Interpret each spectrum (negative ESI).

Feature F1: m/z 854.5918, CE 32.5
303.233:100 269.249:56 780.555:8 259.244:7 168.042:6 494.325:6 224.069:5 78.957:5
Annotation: Head-group and chain ions give phosphatidylcholine: PC 17:0_20:4, C45H82NO8P, [M+CH3COO]-. tR 194 s.
Annotated peaks: 780.555 = C44H79NO8P-; 494.325 = C24H49NO7P-; 303.233 = C20H31O2-; 269.249 = C17H33O2-; 224.069 = C7H15NO5P-; 168.042 = C4H11NO4P-

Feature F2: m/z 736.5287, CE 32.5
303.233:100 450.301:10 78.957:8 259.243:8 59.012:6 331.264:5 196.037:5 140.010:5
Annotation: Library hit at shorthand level: PE O-37:5 | C42H76NO7P | [M-H]-. Only the total of carbons and double bonds is known. Compound class: ether phosphatidylethanolamine. tR 197 s.
Annotated peaks: 303.233 = C20H31O2-; 259.243 = C19H31-; 196.037 = C5H11NO5P-

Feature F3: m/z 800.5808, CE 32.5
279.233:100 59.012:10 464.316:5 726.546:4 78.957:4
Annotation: Composition C44H83NO9P-; not identified further. Class: Glycerophospholipids. tR 194 s.
Annotated peaks: 279.233 = C18H31O2-

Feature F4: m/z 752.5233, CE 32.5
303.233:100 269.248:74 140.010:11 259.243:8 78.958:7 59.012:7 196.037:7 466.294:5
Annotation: Lipid: PE 17:0_20:4 (C42H76NO8P, [M-H]-). tR 195 s.
Annotated peaks: 466.294 = C22H45NO7P-; 303.233 = C20H31O2-; 269.248 = C17H33O2-; 259.243 = C19H31-; 196.037 = C5H11NO5P-; 140.010 = C6H4O4-•

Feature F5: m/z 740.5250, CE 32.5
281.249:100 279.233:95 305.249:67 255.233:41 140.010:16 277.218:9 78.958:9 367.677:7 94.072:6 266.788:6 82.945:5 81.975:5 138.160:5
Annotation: [M-H]- of PE 36:3, C41H76NO8P (rule-based lipid annotation). tR 197 s.
Annotated peaks: 305.249 = C20H33O2-; 281.249 = C18H33O2-; 279.233 = C18H31O2-; 140.010 = C6H4O4-•

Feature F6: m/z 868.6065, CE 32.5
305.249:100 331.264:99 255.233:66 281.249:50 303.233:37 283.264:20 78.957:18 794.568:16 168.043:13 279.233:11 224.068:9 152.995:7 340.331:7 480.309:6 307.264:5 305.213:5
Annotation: PC 38:4, C46H84NO8P, [M+CH3COO]-; phosphatidylcholine by its class-specific fragments. tR 195 s.
Annotated peaks: 794.568 = C45H81NO8P-; 480.309 = C23H47NO7P-; 331.264 = C22H35O2-; 307.264 = C20H35O2-; 305.249 = C20H33O2-; 303.233 = C20H31O2-; 283.264 = C18H35O2-; 281.249 = C18H33O2-; 279.233 = C18H31O2-; 255.233 = C16H31O2-; 224.068 = C7H15NO5P-; 168.043 = C4H11NO4P-; 152.995 = C3H6O5P-

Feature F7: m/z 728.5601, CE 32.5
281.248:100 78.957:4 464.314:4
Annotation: C41H79NO7P-; most likely C41H80NO7P as [M-H]-. No structure assigned. Class: Glycerophospholipids. tR 206 s.
Annotated peaks: 464.314 = C23H47NO6P-; 281.248 = C18H33O2-

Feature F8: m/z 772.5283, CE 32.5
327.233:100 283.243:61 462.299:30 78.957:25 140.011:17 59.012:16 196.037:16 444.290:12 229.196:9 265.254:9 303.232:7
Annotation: C45H75NO7P-; most likely C45H76NO7P as [M-H]-. No structure assigned. Class: Glycerophospholipids. tR 195 s.
Annotated peaks: 327.233 = C22H31O2-; 303.232 = C20H31O2-; 283.243 = C21H31-; 265.254 = C18H33O-; 229.196 = C17H25-; 196.037 = C5H11NO5P-; 140.011 = C2H7NO4P-

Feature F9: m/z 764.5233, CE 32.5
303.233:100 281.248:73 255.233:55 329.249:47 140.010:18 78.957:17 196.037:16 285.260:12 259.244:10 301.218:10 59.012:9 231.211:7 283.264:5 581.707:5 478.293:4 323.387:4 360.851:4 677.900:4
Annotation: [M-H]- of PE 38:5, C43H76NO8P (rule-based lipid annotation). Sum composition; the individual chains are not resolved. tR 196 s.
Annotated peaks: 478.293 = C23H45NO7P-; 303.233 = C20H31O2-; 301.218 = C20H29O2-; 283.264 = C18H35O2-; 281.248 = C18H33O2-; 259.244 = C19H31-; 255.233 = C16H31O2-; 231.211 = C17H27-; 196.037 = C5H11NO5P-; 140.010 = C6H4O4-•

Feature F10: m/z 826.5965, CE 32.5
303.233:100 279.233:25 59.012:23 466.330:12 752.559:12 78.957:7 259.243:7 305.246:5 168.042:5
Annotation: C46H85NO9P-; most likely C44H82NO7P as [M+CH3COO]-. No structure assigned. Class: Glycerophospholipids. tR 195 s.
Annotated peaks: 752.559 = C43H79NO7P-; 466.330 = C23H49NO6P-; 303.233 = C20H31O2-; 279.233 = C18H31O2-; 259.243 = C19H31-; 168.042 = C4H11NO4P-

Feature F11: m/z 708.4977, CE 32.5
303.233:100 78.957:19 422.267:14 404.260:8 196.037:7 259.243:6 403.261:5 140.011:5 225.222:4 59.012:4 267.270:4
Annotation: C40H71NO7P-; most likely C40H72NO7P as [M-H]-. No structure assigned. Class: Glycerophospholipids. tR 192 s.
Annotated peaks: 422.267 = C20H41NO6P-; 403.261 = C21H40O5P-; 303.233 = C20H31O2-; 267.270 = C18H35O-; 259.243 = C19H31-; 225.222 = C15H29O-; 196.037 = C5H11NO5P-; 140.011 = C2H7NO4P-

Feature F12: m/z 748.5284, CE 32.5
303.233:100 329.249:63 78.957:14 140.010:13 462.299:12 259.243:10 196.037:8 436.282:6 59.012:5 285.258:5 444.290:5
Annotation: C43H75NO7P-; most likely C43H76NO7P as [M-H]-. No structure assigned. Class: Glycerophospholipids. tR 196 s.
Annotated peaks: 462.299 = C23H45NO6P-; 436.282 = C21H43NO6P-; 329.249 = C22H33O2-; 303.233 = C20H31O2-; 285.258 = C21H33-; 259.243 = C19H31-; 196.037 = C5H11NO5P-; 140.010 = C6H4O4-•

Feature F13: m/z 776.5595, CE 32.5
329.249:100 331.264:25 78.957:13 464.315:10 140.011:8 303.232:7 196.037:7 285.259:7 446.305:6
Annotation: C45H79NO7P-; most likely C45H80NO7P as [M-H]-. No structure assigned. Class: Glycerophospholipids. tR 202 s.
Annotated peaks: 464.315 = C23H47NO6P-; 331.264 = C22H35O2-; 329.249 = C22H33O2-; 303.232 = C20H31O2-; 285.259 = C21H33-; 196.037 = C5H11NO5P-; 140.011 = C2H7NO4P-

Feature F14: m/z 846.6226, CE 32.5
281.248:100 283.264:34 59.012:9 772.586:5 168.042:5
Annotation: PC 18:0_18:1, C44H86NO8P, [M+CH3COO]-; phosphatidylcholine by its class-specific fragments. Chain lengths come from the fragments; sn-positions and double-bond positions are open. tR 201 s.
Annotated peaks: 772.586 = C43H83NO8P-; 283.264 = C18H35O2-; 281.248 = C18H33O2-; 168.042 = C4H11NO4P-

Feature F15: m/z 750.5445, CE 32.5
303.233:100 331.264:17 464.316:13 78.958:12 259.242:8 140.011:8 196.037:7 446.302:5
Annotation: C43H77NO7P-; most likely C43H78NO7P as [M-H]-. No structure assigned. Class: Glycerophospholipids. tR 206 s.
Annotated peaks: 446.302 = C23H45NO5P-; 331.264 = C22H35O2-; 303.233 = C20H31O2-; 259.242 = C19H31-; 196.037 = C5H11NO5P-; 140.011 = C2H7NO4P-

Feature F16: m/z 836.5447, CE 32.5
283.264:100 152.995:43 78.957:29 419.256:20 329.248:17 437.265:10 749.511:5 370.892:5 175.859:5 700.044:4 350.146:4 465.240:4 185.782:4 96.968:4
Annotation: Lipid: PS 18:0_22:5 (C46H80NO10P, [M-H]-). tR 191 s.
Annotated peaks: 749.511 = C43H74O8P-; 465.240 = C25H38O6P-; 437.265 = C21H42O7P-; 419.256 = C21H40O6P-; 329.248 = C22H33O2-; 283.264 = C18H35O2-; 152.995 = C3H6O5P-

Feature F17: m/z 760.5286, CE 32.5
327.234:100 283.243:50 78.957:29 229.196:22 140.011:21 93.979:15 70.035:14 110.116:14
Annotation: C44H75NO7P-; most likely C44H76NO7P as [M-H]-. No structure assigned. Class: Glycerophospholipids. tR 198 s.
Annotated peaks: 283.243 = C21H31-; 229.196 = C17H25-; 140.011 = C2H7NO4P-

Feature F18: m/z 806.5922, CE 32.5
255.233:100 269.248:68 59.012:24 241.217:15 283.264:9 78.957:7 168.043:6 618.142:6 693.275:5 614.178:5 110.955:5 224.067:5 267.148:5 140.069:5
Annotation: Composition C43H85NO10P-; not identified further. Class: Glycerophospholipids. tR 198 s.
Annotated peaks: 283.264 = C18H35O2-; 269.248 = C17H33O2-; 255.233 = C16H31O2-; 241.217 = C15H29O2-; 168.043 = C4H11NO4P-

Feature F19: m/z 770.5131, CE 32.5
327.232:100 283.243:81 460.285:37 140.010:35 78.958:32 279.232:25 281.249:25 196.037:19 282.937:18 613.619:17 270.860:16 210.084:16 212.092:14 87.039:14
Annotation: C45H73NO7P-; most likely C45H74NO7P as [M-H]-. No structure assigned. Class: Glycerophospholipids. tR 192 s.
Annotated peaks: 460.285 = C30H38NO3-; 327.232 = C22H31O2-; 283.243 = C21H31-; 281.249 = C18H33O2-; 279.232 = C18H31O2-; 212.092 = C10H14NO4-; 196.037 = C5H11NO5P-; 140.010 = C6H4O4-•

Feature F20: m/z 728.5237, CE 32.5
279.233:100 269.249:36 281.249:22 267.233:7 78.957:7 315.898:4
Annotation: C40H75NO8P-; most likely C40H76NO8P as [M-H]-. No structure assigned. Class: Glycerophospholipids. tR 195 s.
Annotated peaks: 279.233 = C18H31O2-; 269.249 = C17H33O2-; 267.233 = C17H31O2-

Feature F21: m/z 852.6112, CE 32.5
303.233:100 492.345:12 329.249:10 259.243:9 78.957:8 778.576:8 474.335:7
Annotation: C48H87NO9P-; most likely C46H84NO7P as [M+CH3COO]-. No structure assigned. Class: Glycerophospholipids. tR 195 s.
Annotated peaks: 778.576 = C45H81NO7P-; 492.345 = C25H51NO6P-; 474.335 = C25H49NO5P-; 329.249 = C22H33O2-; 303.233 = C20H31O2-; 259.243 = C19H31-

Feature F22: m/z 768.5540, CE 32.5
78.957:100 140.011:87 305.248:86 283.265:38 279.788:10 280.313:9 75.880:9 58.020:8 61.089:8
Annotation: Fragments are those of a phosphatidylethanolamine. Mass fits PE 18:0_20:3, C43H80NO8P, as [M-H]-. Chain lengths come from the fragments; sn-positions and double-bond positions are open. tR 203 s.
Annotated peaks: 305.248 = C20H33O2-; 283.265 = C18H35O2-; 140.011 = C2H7NO4P-

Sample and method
Organism or sample type: Homo sapiens
MS platform: Thermo Q Exactive Orbitrap
Study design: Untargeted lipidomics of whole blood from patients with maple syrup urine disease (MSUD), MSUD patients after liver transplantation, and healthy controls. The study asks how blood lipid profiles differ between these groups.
Sample metadata: material: whole blood; clinical group: healthy control; method: reversed-phase C18, negative mode; extract: methanol; chromatography: Reversed phase; Phenomenex Kinetex C18 (30 x 2.1mm,1.7um)
Title: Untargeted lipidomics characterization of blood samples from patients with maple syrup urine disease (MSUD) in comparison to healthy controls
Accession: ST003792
